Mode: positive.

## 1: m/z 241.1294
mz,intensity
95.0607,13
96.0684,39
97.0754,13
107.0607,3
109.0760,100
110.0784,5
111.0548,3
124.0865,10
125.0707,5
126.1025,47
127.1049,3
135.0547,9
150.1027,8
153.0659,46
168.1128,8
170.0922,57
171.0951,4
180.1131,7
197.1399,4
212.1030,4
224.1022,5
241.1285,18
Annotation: Level 2: Anserine | C10H16N4O3 | [M+H]+ | Cn1cncc1CC(NC(=O)CCN)C(=O)O. Eluted at 0.3 min.
Peak formulas, by exact mass: 241.1285: precursor; 224.1022: C10H14N3O3+ loss of NH3; 212.1030: C9H14N3O3+ loss of CH3N; 197.1399: C9H17N4O+ loss of CO2; 180.1131: C9H14N3O+ loss of CH3NO2; 170.0922: C7H12N3O2+ loss of C3H5NO; 168.1128: C8H14N3O+ loss of C2H3NO2; 153.0659: C7H9N2O2+ loss of C3H8N2O; 150.1027: C8H12N3+ loss of C2H5NO3; 135.0547: C7H7N2O+ loss of C3H10N2O2; 126.1025: C6H12N3+ loss of C4H5NO3; 125.0707: C6H9N2O+ loss of C4H8N2O2; 124.0865: C6H10N3+ loss of C4H7NO3; 111.0548: C5H7N2O+ loss of C5H10N2O2; 109.0760: C6H9N2+ loss of C4H8N2O3; 107.0607: C6H7N2+ loss of C4H10N2O3; 97.0754: C5H9N2+ loss of C5H8N2O3; 95.0607: C5H7N2+ loss of C5H10N2O3

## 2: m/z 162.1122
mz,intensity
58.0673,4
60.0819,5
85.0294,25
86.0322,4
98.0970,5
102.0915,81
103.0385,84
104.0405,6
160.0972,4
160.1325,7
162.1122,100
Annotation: Ion formula C7H16NO3+; adduct and structure open. (p = 1.00). Eluted at 0.3 min.
Peak formulas, by exact mass: 162.1122: precursor; 103.0385: C4H7O3+ loss of C3H9N; 102.0915: C5H12NO+ loss of C2H4O2; 98.0970: C6H12N+ loss of CH2O2 + H2O; 85.0294: C4H5O2+ loss of C3H11NO

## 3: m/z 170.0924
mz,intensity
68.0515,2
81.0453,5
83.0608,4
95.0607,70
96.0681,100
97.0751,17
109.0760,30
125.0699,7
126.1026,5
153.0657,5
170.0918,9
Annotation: 3-methylhistidine, C7H11N3O2, [M+H]+, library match (level 2). SMILES Cn1cncc1CC(N)C(=O)O No standard was run, so an isomer is possible. Possibly an in-source product of scan 1. Eluted at 0.3 min.
Peak formulas, by exact mass: 170.0918: precursor; 153.0657: C7H9N2O2+ loss of NH3; 126.1026: C6H12N3+ loss of CO2; 109.0760: C6H9N2+ loss of CH3NO2; 97.0751: C5H9N2+ loss of C2H3NO2; 95.0607: C5H7N2+ loss of C2H5NO2; 83.0608: C4H7N2+ loss of C3H5NO2; 81.0453: C4H5N2+ loss of C3H7NO2

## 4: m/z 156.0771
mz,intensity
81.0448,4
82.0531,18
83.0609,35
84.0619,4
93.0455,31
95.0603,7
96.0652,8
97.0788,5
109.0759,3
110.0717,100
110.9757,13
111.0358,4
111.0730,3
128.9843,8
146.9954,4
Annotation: Level 2: histidine | C6H9N3O2 | [M+H]+ | NC(Cc1c[nH]cn1)C(=O)O. Eluted at 0.3 min.
Peak formulas, by exact mass: 110.0717: C5H8N3+ histidine immonium; 95.0603: C5H7N2+ loss of CH3NO2; 93.0455: C5H5N2+ loss of CH5NO2; 83.0609: C4H7N2+ loss of C2H3NO2

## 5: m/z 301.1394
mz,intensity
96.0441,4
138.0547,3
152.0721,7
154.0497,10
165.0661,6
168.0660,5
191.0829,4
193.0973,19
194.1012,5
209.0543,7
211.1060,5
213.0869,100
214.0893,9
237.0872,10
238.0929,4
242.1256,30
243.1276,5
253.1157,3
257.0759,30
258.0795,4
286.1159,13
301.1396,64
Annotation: C13H21N2O6+; most likely C13H20N2O6 as [M+H]+. No structure assigned. (p = 0.94). Eluted at 0.4 min.
Peak formulas, by exact mass: 301.1396: precursor; 286.1159: C12H18N2O6+•; 242.1256: C11H18N2O4+•; 237.0872: C11H13N2O4+ loss of C2H8O2; 213.0869: C9H13N2O4+ loss of C4H8O2; 193.0973: C10H13N2O2+ loss of C3H8O4; 168.0660: C8H10NO3+ loss of C5H11NO3; 165.0661: C8H9N2O2+ loss of C5H12O4; 154.0497: C7H8NO3+ loss of C6H13NO3; 96.0441: C5H6NO+

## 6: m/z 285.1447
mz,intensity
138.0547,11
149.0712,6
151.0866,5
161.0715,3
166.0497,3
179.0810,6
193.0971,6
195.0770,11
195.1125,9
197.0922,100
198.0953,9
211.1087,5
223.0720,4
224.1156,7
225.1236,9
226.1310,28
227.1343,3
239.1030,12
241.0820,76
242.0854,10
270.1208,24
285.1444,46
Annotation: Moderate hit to Palythene, CC=CNC1=C(OC)C(=NCC(=O)O)CC(O)(CO)C1; C13H20N2O5 as [M+H]+. The formula is firmer than the structure. The isomer CCC=NC1=C(OC)C(=NCC(=O)O)CC(O)(CO)C1 fits about as well. Eluted at 0.4 min.
Peak formulas, by exact mass: 285.1444: precursor; 270.1208: C12H18N2O5+•; 241.0820: C10H13N2O5+ loss of C3H8; 239.1030: C11H15N2O4+ loss of C2H6O; 226.1310: C11H18N2O3+•; 197.0922: C9H13N2O3+ loss of C4H8O2; 195.1125: C10H15N2O2+ loss of C3H6O3; 179.0810: C9H11N2O2+ loss of C4H10O3; 138.0547: C7H8NO2+ loss of C6H13NO3

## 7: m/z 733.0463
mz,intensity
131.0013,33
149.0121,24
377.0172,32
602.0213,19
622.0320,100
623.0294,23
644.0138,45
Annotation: No confident match or formula. Eluted at 2.1 min.

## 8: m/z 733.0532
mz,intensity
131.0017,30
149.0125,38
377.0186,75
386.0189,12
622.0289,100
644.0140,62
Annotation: Unknown. Eluted at 4.8 min.

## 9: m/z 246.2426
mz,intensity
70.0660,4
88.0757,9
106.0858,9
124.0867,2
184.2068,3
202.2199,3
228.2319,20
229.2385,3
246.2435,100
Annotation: Ion formula C14H32NO2+; adduct and structure open. (p = 1.00). Eluted at 5.1 min.
Peak formulas, by exact mass: 246.2435: precursor; 228.2319: C14H30NO+ loss of H2O; 184.2068: C12H26N+ loss of C2H6O2; 106.0858: C4H12NO2+ loss of C10H20; 88.0757: C4H10NO+ loss of C10H22O; 70.0660: C4H8N+ loss of C10H24O2
Chance of each structure: 0.45 2-[decyl(2-hydroxyethyl)amino]ethanol, CCCCCCCCCCN(CCO)CCO as [M+H]+; 0.07 Myristic acid, CCCCCCCCCCCCCC(=O)O as [M+NH4]+; 0.48 other

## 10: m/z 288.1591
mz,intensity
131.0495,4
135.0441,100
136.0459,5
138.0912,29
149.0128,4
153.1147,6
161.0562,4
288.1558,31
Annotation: Putatively Piperanine (C17H21NO3, [M+H]+): O=C(C=CCCc1ccc2c(c1)OCO2)N1CCCCC1 Stereochemistry is not determined. Eluted at 6.0 min.
Peak formulas, by exact mass: 138.0912: C8H12NO+ loss of C9H10O2; 135.0441: C8H7O2+ methylenedioxybenzyl or methoxybenzoyl; 131.0495: C9H7O+ loss of C8H15NO2

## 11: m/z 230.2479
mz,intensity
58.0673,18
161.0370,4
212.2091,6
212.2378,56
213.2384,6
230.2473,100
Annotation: C14H32NO+; most likely C14H31NO as [M+H]+. No structure assigned. (p = 0.91). Eluted at 6.1 min.
Peak formulas, by exact mass: 230.2473: precursor; 212.2378: C14H30N+ loss of H2O
Chance of each structure for C14H31NO [M+H]+: 0.08 12-(dimethylamino)dodecan-6-ol, CCCCCC(O)CCCCCCN(C)C; 0.05 1-(undecylamino)propan-2-ol, CCCCCCCCCCCNCC(C)O; 0.04 CCCCCCCCC(CN(C)C)C(C)O (in silico); 0.83 other

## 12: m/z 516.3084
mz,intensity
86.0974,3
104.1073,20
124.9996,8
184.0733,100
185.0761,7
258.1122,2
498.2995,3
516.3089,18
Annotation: LPC 18:4, C26H46NO7P, [M+H]+; lysophosphatidylcholine by its class-specific fragments. Eluted at 6.3 min.
Peak formulas, by exact mass: 516.3089: precursor; 184.0733: C5H15NO4P+; 124.9996: C2H6O4P+; 104.1073: C5H14NO+

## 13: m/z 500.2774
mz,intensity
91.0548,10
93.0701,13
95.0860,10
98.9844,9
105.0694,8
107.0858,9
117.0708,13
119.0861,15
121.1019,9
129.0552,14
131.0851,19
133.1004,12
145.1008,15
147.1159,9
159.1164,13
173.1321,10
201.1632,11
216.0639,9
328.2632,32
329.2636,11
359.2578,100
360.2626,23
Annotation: Level 3: LPE 20:5 | C25H42NO7P | [M+H]+. Eluted at 6.5 min.
Peak formulas, by exact mass: 359.2578: C23H35O3+ loss of C2H8NO4P; 328.2632: C22H34NO+ loss of C3H9O6P; 216.0639: C5H15NO6P+; 201.1632: C15H21+; 173.1321: C13H17+; 159.1164: C12H15+; 145.1008: C11H13+; 133.1004: C10H13+; 131.0851: C10H11+; 129.0552: C6H9O3+; 121.1019: C9H13+; 119.0861: C9H11+; 117.0708: C9H9+; 107.0858: C8H11+; 105.0694: C8H9+; 98.9844: H4O4P+; 95.0860: C7H11+; 93.0701: C7H9+; 91.0548: C7H7+

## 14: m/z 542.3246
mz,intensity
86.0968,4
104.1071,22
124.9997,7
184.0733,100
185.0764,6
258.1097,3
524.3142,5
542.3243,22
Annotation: lysophosphatidylcholine; LPC 20:5; C28H48NO7P; [M+H]+. Eluted at 6.5 min.
Peak formulas, by exact mass: 542.3243: precursor; 524.3142: C28H47NO6P+ loss of H2O; 184.0733: C5H15NO4P+; 124.9997: C2H6O4P+; 104.1071: C5H14NO+

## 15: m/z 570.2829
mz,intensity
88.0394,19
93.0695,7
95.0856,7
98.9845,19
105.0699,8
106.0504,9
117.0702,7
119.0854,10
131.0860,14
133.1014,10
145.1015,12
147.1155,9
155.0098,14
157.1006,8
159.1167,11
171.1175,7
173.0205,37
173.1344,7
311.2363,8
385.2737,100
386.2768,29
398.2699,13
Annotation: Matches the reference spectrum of LPS 22:6: C28H44NO9P, ion [M+H]+. Eluted at 6.7 min.
Peak formulas, by exact mass: 398.2699: C25H36NO3+ loss of C3H9O6P; 385.2737: C25H37O3+ loss of C3H8NO6P; 311.2363: C22H31O+; 173.0205: C3H10O6P+; 171.1175: C13H15+; 159.1167: C12H15+; 157.1006: C12H13+; 155.0098: C3H8O5P+; 145.1015: C11H13+; 133.1014: C10H13+; 131.0860: C10H11+; 119.0854: C9H11+; 117.0702: C9H9+; 106.0504: C3H8NO3+; 105.0699: C8H9+; 98.9845: H4O4P+; 95.0856: C7H11+; 93.0695: C7H9+

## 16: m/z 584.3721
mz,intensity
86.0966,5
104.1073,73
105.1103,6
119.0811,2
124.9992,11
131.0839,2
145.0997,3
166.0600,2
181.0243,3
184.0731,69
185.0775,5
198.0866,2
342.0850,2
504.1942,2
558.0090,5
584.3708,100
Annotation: LPC 23:5, C31H54NO7P, [M+H]+; lysophosphatidylcholine by its class-specific fragments. Eluted at 6.8 min.
Peak formulas, by exact mass: 584.3708: precursor; 184.0731: C5H15NO4P+; 124.9992: C2H6O4P+; 104.1073: C5H14NO+; 86.0966: C5H12N+

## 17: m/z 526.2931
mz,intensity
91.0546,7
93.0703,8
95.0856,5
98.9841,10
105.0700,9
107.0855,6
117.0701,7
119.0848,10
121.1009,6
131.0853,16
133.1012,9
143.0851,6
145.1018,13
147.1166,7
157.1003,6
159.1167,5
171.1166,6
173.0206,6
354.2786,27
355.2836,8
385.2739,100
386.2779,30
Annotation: Fragments are those of a lysophosphatidylethanolamine. Mass fits LPE 22:6, C27H44NO7P, as [M+H]+. Eluted at 6.8 min.
Peak formulas, by exact mass: 385.2739: C25H37O3+ loss of C2H8NO4P; 354.2786: C24H36NO+ loss of C3H9O6P; 173.0206: C3H10O6P+; 171.1166: C13H15+; 159.1167: C12H15+; 157.1003: C12H13+; 147.1166: C11H15+; 145.1018: C11H13+; 143.0851: C11H11+; 133.1012: C10H13+; 131.0853: C10H11+; 121.1009: C9H13+; 119.0848: C9H11+; 117.0701: C9H9+; 107.0855: C8H11+; 105.0700: C8H9+; 98.9841: H4O4P+; 95.0856: C7H11+; 93.0703: C7H9+; 91.0546: C7H7+

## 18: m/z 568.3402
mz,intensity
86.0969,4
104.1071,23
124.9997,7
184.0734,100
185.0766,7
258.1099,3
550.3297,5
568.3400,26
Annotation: Fragments are those of a lysophosphatidylcholine. Mass fits LPC 22:6, C30H50NO7P, as [M+H]+. Eluted at 6.8 min.
Peak formulas, by exact mass: 568.3400: precursor; 550.3297: C30H49NO6P+ loss of H2O; 184.0734: C5H15NO4P+; 124.9997: C2H6O4P+; 104.1071: C5H14NO+; 86.0969: C5H12N+

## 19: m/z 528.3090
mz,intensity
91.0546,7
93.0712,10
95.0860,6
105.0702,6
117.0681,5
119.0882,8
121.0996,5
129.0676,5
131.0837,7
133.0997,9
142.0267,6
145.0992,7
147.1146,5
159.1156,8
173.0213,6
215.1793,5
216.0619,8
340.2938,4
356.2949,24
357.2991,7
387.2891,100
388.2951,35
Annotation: Level 3: LPE 22:5 | C27H46NO7P | [M+H]+. Eluted at 7.0 min.
Peak formulas, by exact mass: 387.2891: C25H39O3+ loss of C2H8NO4P; 356.2949: C24H38NO+ loss of C3H9O6P; 215.1793: C16H23+; 173.0213: C3H10O6P+; 142.0267: C2H9NO4P+; 105.0702: C8H9+; 95.0860: C7H11+; 91.0546: C7H7+

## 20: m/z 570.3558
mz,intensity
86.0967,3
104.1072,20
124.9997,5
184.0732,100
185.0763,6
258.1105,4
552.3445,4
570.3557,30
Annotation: Lipid: LPC 22:5 (C30H52NO7P, [M+H]+). Eluted at 7.0 min.
Peak formulas, by exact mass: 570.3557: precursor; 552.3445: C30H51NO6P+ loss of H2O; 184.0732: C5H15NO4P+; 124.9997: C2H6O4P+; 104.1072: C5H14NO+

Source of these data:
Source given for the study: food metagenome
Mass spectrometer: maXis
Material: sockeye
Dataset: GFOP - subsets - Qemistree
Repository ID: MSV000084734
